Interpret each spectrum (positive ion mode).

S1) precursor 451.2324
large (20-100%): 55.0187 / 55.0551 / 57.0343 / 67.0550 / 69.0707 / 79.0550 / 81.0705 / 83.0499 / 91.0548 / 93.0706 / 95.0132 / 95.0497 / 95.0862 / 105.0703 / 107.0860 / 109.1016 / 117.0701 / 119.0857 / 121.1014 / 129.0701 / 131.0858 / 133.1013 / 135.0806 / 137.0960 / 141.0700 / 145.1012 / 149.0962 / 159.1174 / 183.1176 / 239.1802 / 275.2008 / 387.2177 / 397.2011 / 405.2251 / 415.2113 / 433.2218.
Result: Ion formula C24H35O8+; adduct and structure open. (p = 0.97). Energy setting: 27.5.
Annotated peaks: 55.0187 = C3H3O+ | 55.0551 = C4H7+ | 57.0343 = C3H5O+ | 67.0550 = C5H7+ | 69.0707 = C5H9+ | 79.0550 = C6H7+ | 81.0705 = C6H9+ | 83.0499 = C5H7O+ | 91.0548 = C7H7+ | 93.0706 = C7H9+ | 95.0132 = C5H3O2+ | 95.0497 = C6H7O+ | 95.0862 = C7H11+ | 105.0703 = C8H9+ | 107.0860 = C8H11+ | 109.1016 = C8H13+ | 117.0701 = C9H9+ | 119.0857 = C9H11+ | 121.1014 = C9H13+ | 129.0701 = C10H9+ | 131.0858 = C10H11+ | 133.1013 = C10H13+ | 135.0806 = C9H11O+ | 137.0960 = C9H13O+ | 141.0700 = C11H9+ | 145.1012 = C11H13+ | 149.0962 = C10H13O+ | 159.1174 = C12H15+ | 183.1176 = C14H15+ | 239.1802 = C18H23+ | 275.2008 = C18H27O2+ | 387.2177 = C23H31O5+ (loss of CH2O2 + H2O) | 397.2011 = C24H29O5+ (loss of 3 H2O) | 415.2113 = C24H31O6+ (loss of 2 H2O) | 433.2218 = C24H33O7+ (loss of H2O)

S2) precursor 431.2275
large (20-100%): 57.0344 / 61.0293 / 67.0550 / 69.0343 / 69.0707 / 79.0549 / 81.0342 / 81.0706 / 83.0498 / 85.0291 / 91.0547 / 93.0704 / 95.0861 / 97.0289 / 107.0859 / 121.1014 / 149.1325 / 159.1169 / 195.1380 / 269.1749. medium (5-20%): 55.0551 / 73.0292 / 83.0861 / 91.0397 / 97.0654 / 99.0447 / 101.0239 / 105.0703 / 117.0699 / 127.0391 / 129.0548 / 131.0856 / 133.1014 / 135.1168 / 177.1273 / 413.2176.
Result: Ion formula C21H35O9+; adduct and structure open. (p = 0.95). Energy setting: 27.5.
Annotated peaks: 55.0551 = C4H7+ | 57.0344 = C3H5O+ | 61.0293 = C2H5O2+ | 67.0550 = C5H7+ | 69.0343 = C4H5O+ | 69.0707 = C5H9+ | 73.0292 = C3H5O2+ | 79.0549 = C6H7+ | 81.0342 = C5H5O+ | 81.0706 = C6H9+ | 83.0498 = C5H7O+ | 83.0861 = C6H11+ | 85.0291 = C4H5O2+ | 91.0397 = C3H7O3+ | 91.0547 = C7H7+ | 93.0704 = C7H9+ | 95.0861 = C7H11+ | 97.0289 = C5H5O2+ | 97.0654 = C6H9O+ | 99.0447 = C5H7O2+ | 101.0239 = C4H5O3+ | 105.0703 = C8H9+ | 107.0859 = C8H11+ | 117.0699 = C9H9+ | 121.1014 = C9H13+ | 127.0391 = C6H7O3+ | 129.0548 = C6H9O3+ | 131.0856 = C10H11+ | 133.1014 = C10H13+ | 135.1168 = C10H15+ | 149.1325 = C11H17+ | 159.1169 = C12H15+ | 177.1273 = C12H17O+ | 195.1380 = C12H19O2+ | 269.1749 = C15H25O4+ | 413.2176 = C21H33O8+ (loss of H2O)

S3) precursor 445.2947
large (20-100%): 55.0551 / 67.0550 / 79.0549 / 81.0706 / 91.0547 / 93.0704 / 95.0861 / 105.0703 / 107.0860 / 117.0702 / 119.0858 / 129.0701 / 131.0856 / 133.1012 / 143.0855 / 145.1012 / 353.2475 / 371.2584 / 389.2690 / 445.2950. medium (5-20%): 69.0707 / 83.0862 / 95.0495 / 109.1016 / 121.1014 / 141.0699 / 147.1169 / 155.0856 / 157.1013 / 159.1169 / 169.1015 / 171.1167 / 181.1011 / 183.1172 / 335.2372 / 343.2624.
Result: Ion formula C27H41O5+; adduct and structure open. (p = 0.99). Energy setting: 27.5.
Annotated peaks: 55.0551 = C4H7+ | 67.0550 = C5H7+ | 69.0707 = C5H9+ | 79.0549 = C6H7+ | 81.0706 = C6H9+ | 83.0862 = C6H11+ | 91.0547 = C7H7+ | 93.0704 = C7H9+ | 95.0495 = C6H7O+ | 95.0861 = C7H11+ | 105.0703 = C8H9+ | 107.0860 = C8H11+ | 109.1016 = C8H13+ | 117.0702 = C9H9+ | 119.0858 = C9H11+ | 121.1014 = C9H13+ | 129.0701 = C10H9+ | 131.0856 = C10H11+ | 133.1012 = C10H13+ | 141.0699 = C11H9+ | 143.0855 = C11H11+ | 145.1012 = C11H13+ | 147.1169 = C11H15+ | 155.0856 = C12H11+ | 157.1013 = C12H13+ | 159.1169 = C12H15+ | 169.1015 = C13H13+ | 171.1167 = C13H15+ | 181.1011 = C14H13+ | 183.1172 = C14H15+ | 335.2372 = C24H31O+ | 353.2475 = C24H33O2+ (loss of C3H8O3) | 371.2584 = C24H35O3+ (loss of C3H6O2) | 389.2690 = C24H37O4+ (loss of C3H4O) | 445.2950 = C27H41O5+ (precursor)

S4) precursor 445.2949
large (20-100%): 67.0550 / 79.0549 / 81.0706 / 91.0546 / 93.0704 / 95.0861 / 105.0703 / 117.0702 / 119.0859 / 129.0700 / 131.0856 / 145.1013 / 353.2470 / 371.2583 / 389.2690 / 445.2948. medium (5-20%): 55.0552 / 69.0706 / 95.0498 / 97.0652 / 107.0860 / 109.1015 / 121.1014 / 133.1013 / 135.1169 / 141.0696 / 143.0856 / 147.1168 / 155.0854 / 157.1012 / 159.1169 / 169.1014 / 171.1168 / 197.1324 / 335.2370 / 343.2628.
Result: Ion formula C27H41O5+; adduct and structure open. (p = 0.99). Energy setting: 27.5.
Annotated peaks: 55.0552 = C4H7+ | 67.0550 = C5H7+ | 69.0706 = C5H9+ | 79.0549 = C6H7+ | 81.0706 = C6H9+ | 91.0546 = C7H7+ | 93.0704 = C7H9+ | 95.0498 = C6H7O+ | 95.0861 = C7H11+ | 97.0652 = C6H9O+ | 105.0703 = C8H9+ | 107.0860 = C8H11+ | 109.1015 = C8H13+ | 117.0702 = C9H9+ | 119.0859 = C9H11+ | 121.1014 = C9H13+ | 129.0700 = C10H9+ | 131.0856 = C10H11+ | 133.1013 = C10H13+ | 135.1169 = C10H15+ | 141.0696 = C11H9+ | 143.0856 = C11H11+ | 145.1013 = C11H13+ | 147.1168 = C11H15+ | 155.0854 = C12H11+ | 157.1012 = C12H13+ | 159.1169 = C12H15+ | 169.1014 = C13H13+ | 171.1168 = C13H15+ | 197.1324 = C15H17+ | 335.2370 = C24H31O+ | 343.2628 = C23H35O2+ | 371.2583 = C24H35O3+ (loss of C3H6O2) | 389.2690 = C24H37O4+ (loss of C3H4O) | 445.2948 = C27H41O5+ (precursor)

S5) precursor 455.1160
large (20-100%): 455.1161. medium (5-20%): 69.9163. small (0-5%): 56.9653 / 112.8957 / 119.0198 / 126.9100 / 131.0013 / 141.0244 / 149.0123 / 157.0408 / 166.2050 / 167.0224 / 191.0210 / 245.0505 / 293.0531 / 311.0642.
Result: No annotation. Energy setting: 27.5.

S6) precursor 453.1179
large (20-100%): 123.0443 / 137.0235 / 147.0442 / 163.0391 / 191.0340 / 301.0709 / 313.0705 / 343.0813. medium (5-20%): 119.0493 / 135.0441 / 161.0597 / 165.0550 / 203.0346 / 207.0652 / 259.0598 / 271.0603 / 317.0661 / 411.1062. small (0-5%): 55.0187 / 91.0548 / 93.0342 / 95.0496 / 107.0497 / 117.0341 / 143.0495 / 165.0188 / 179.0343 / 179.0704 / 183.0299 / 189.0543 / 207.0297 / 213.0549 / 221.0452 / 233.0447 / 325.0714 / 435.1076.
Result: Ion formula C24H21O9+; adduct and structure open. Class: Flavonoids. (p = 1.00). Energy setting: 27.5.
Annotated peaks: 95.0496 = C6H7O+ | 107.0497 = C7H7O+ | 119.0493 = C8H7O+ | 123.0443 = C7H7O2+ | 135.0441 = C8H7O2+ | 137.0235 = C7H5O3+ | 147.0442 = C9H7O2+ | 161.0597 = C10H9O2+ | 163.0391 = C9H7O3+ | 165.0188 = C8H5O4+ | 165.0550 = C9H9O3+ | 191.0340 = C10H7O4+ | 203.0346 = C11H7O4+ | 207.0652 = C11H11O4+ | 259.0598 = C14H11O5+ | 271.0603 = C15H11O5+ | 301.0709 = C16H13O6+ | 313.0705 = C17H13O6+ | 317.0661 = C16H13O7+ | 343.0813 = C18H15O7+

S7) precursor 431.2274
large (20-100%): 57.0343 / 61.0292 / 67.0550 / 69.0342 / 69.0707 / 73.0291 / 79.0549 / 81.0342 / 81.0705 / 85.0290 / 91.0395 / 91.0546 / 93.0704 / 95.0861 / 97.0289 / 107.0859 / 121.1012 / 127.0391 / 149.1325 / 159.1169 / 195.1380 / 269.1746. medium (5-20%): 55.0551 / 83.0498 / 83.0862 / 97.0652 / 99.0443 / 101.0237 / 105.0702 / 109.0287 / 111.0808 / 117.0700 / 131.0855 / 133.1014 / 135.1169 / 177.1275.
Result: Ion formula C21H35O9+; adduct and structure open. (p = 0.95). Energy setting: 27.5.
Annotated peaks: 55.0551 = C4H7+ | 57.0343 = C3H5O+ | 61.0292 = C2H5O2+ | 67.0550 = C5H7+ | 69.0342 = C4H5O+ | 69.0707 = C5H9+ | 73.0291 = C3H5O2+ | 79.0549 = C6H7+ | 81.0342 = C5H5O+ | 81.0705 = C6H9+ | 83.0498 = C5H7O+ | 83.0862 = C6H11+ | 85.0290 = C4H5O2+ | 91.0395 = C3H7O3+ | 91.0546 = C7H7+ | 93.0704 = C7H9+ | 95.0861 = C7H11+ | 97.0289 = C5H5O2+ | 97.0652 = C6H9O+ | 99.0443 = C5H7O2+ | 101.0237 = C4H5O3+ | 105.0702 = C8H9+ | 107.0859 = C8H11+ | 109.0287 = C6H5O2+ | 111.0808 = C7H11O+ | 117.0700 = C9H9+ | 121.1012 = C9H13+ | 127.0391 = C6H7O3+ | 131.0855 = C10H11+ | 133.1014 = C10H13+ | 135.1169 = C10H15+ | 149.1325 = C11H17+ | 159.1169 = C12H15+ | 177.1275 = C12H17O+ | 195.1380 = C12H19O2+ | 269.1746 = C15H25O4+

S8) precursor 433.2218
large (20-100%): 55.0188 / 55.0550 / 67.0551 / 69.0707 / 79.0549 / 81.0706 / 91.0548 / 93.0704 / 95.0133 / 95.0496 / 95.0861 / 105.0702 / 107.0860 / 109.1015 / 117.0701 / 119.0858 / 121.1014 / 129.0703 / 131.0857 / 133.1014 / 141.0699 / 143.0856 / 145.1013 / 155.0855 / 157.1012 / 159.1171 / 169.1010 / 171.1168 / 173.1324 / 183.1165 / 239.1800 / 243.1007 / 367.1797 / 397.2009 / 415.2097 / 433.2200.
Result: No confident match or formula. Energy setting: 27.5.

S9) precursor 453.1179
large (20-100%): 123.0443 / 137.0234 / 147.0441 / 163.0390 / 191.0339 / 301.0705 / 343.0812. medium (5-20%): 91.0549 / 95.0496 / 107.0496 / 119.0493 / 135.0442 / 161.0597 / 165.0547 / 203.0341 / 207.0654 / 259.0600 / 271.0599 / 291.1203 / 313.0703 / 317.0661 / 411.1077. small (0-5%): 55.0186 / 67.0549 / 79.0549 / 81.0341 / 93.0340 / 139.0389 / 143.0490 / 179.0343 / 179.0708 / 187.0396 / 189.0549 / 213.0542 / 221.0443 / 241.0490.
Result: Ion formula C24H21O9+; adduct and structure open. Class: Flavonoids. (p = 1.00). Energy setting: 27.5.
Annotated peaks: 79.0549 = C6H7+ | 91.0549 = C7H7+ | 95.0496 = C6H7O+ | 107.0496 = C7H7O+ | 119.0493 = C8H7O+ | 123.0443 = C7H7O2+ | 135.0442 = C8H7O2+ | 137.0234 = C7H5O3+ | 139.0389 = C7H7O3+ | 147.0441 = C9H7O2+ | 161.0597 = C10H9O2+ | 163.0390 = C9H7O3+ | 165.0547 = C9H9O3+ | 179.0343 = C9H7O4+ | 179.0708 = C10H11O3+ | 187.0396 = C11H7O3+ | 191.0339 = C10H7O4+ | 203.0341 = C11H7O4+ | 207.0654 = C11H11O4+ | 259.0600 = C14H11O5+ | 271.0599 = C15H11O5+ | 301.0705 = C16H13O6+ | 317.0661 = C16H13O7+ | 343.0812 = C18H15O7+ | 411.1077 = C22H19O8+ (loss of C2H2O)

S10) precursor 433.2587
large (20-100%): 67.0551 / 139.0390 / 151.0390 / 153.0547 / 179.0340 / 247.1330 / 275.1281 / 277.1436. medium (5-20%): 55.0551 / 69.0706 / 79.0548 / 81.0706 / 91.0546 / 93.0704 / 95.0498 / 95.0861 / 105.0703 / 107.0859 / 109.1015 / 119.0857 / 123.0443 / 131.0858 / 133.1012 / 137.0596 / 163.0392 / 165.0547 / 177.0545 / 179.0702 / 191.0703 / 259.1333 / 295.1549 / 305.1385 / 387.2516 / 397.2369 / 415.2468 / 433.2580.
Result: Ion formula C25H37O6+; adduct and structure open. (p = 0.96). Energy setting: 27.5.
Annotated peaks: 55.0551 = C4H7+ | 67.0551 = C5H7+ | 69.0706 = C5H9+ | 79.0548 = C6H7+ | 81.0706 = C6H9+ | 91.0546 = C7H7+ | 93.0704 = C7H9+ | 95.0498 = C6H7O+ | 95.0861 = C7H11+ | 105.0703 = C8H9+ | 107.0859 = C8H11+ | 109.1015 = C8H13+ | 119.0857 = C9H11+ | 123.0443 = C7H7O2+ | 131.0858 = C10H11+ | 133.1012 = C10H13+ | 137.0596 = C8H9O2+ | 139.0390 = C7H7O3+ | 151.0390 = C8H7O3+ | 153.0547 = C8H9O3+ | 163.0392 = C9H7O3+ | 165.0547 = C9H9O3+ | 177.0545 = C10H9O3+ | 179.0340 = C9H7O4+ | 179.0702 = C10H11O3+ | 191.0703 = C11H11O3+ | 247.1330 = C15H19O3+ | 259.1333 = C16H19O3+ | 275.1281 = C16H19O4+ | 277.1436 = C16H21O4+ | 295.1549 = C16H23O5+ | 305.1385 = C17H21O5+ | 433.2580 = C25H37O6+ (precursor)
Chance of each structure for C25H38O7 [M+H-H2O]+: CC(C)(CCCCCCc1c(O)cc(O)c(O)c1CCCCCC1(C(=O)O)CC1)C(=O)O, p=7% | CC(C)(CCCCCCc1c(O)c(O)cc(O)c1CCCCCC1(C(=O)O)CC1)C(=O)O, p=4% | something else, p=89%

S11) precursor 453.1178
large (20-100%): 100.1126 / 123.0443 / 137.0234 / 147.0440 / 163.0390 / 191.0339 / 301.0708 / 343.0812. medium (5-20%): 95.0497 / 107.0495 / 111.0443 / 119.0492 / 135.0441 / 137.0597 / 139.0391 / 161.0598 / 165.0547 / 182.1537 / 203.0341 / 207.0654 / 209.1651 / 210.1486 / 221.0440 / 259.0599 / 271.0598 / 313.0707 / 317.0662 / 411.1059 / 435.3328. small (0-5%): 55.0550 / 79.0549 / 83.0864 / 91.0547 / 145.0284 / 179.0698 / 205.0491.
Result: Ion formula C24H21O9+; adduct and structure open. Class: Flavonoids. (p = 1.00). Energy setting: 27.5.
Annotated peaks: 55.0550 = C4H7+ | 83.0864 = C6H11+ | 91.0547 = C7H7+ | 95.0497 = C6H7O+ | 107.0495 = C7H7O+ | 111.0443 = C6H7O2+ | 119.0492 = C8H7O+ | 123.0443 = C7H7O2+ | 135.0441 = C8H7O2+ | 137.0234 = C7H5O3+ | 137.0597 = C8H9O2+ | 139.0391 = C7H7O3+ | 147.0440 = C9H7O2+ | 161.0598 = C10H9O2+ | 163.0390 = C9H7O3+ | 165.0547 = C9H9O3+ | 191.0339 = C10H7O4+ | 203.0341 = C11H7O4+ | 207.0654 = C11H11O4+ | 221.0440 = C11H9O5+ | 259.0599 = C14H11O5+ | 271.0598 = C15H11O5+ | 301.0708 = C16H13O6+ | 313.0707 = C17H13O6+ | 317.0662 = C16H13O7+ | 343.0812 = C18H15O7+

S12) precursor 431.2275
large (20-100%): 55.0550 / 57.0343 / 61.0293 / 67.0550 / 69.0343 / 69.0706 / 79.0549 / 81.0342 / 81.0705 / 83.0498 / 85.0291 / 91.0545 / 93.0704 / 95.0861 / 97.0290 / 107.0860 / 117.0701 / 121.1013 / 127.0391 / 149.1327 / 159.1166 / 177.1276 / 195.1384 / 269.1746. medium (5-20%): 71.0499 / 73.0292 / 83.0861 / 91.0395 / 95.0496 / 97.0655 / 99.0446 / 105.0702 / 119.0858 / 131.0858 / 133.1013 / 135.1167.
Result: Ion formula C21H35O9+; adduct and structure open. (p = 0.95). Energy setting: 27.5.
Annotated peaks: 55.0550 = C4H7+ | 57.0343 = C3H5O+ | 61.0293 = C2H5O2+ | 67.0550 = C5H7+ | 69.0343 = C4H5O+ | 69.0706 = C5H9+ | 71.0499 = C4H7O+ | 73.0292 = C3H5O2+ | 79.0549 = C6H7+ | 81.0342 = C5H5O+ | 81.0705 = C6H9+ | 83.0498 = C5H7O+ | 83.0861 = C6H11+ | 85.0291 = C4H5O2+ | 91.0395 = C3H7O3+ | 91.0545 = C7H7+ | 93.0704 = C7H9+ | 95.0496 = C6H7O+ | 95.0861 = C7H11+ | 97.0290 = C5H5O2+ | 97.0655 = C6H9O+ | 99.0446 = C5H7O2+ | 105.0702 = C8H9+ | 107.0860 = C8H11+ | 117.0701 = C9H9+ | 119.0858 = C9H11+ | 121.1013 = C9H13+ | 127.0391 = C6H7O3+ | 131.0858 = C10H11+ | 133.1013 = C10H13+ | 135.1167 = C10H15+ | 149.1327 = C11H17+ | 159.1166 = C12H15+ | 177.1276 = C12H17O+ | 195.1384 = C12H19O2+ | 269.1746 = C15H25O4+

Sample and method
Species named by the depositors: Artocarpus heterophyllus
Instrument: Q Exactive
Study: Reference metabolome of Artocarpus heterophyllus, several tissues, redundant spectra removed
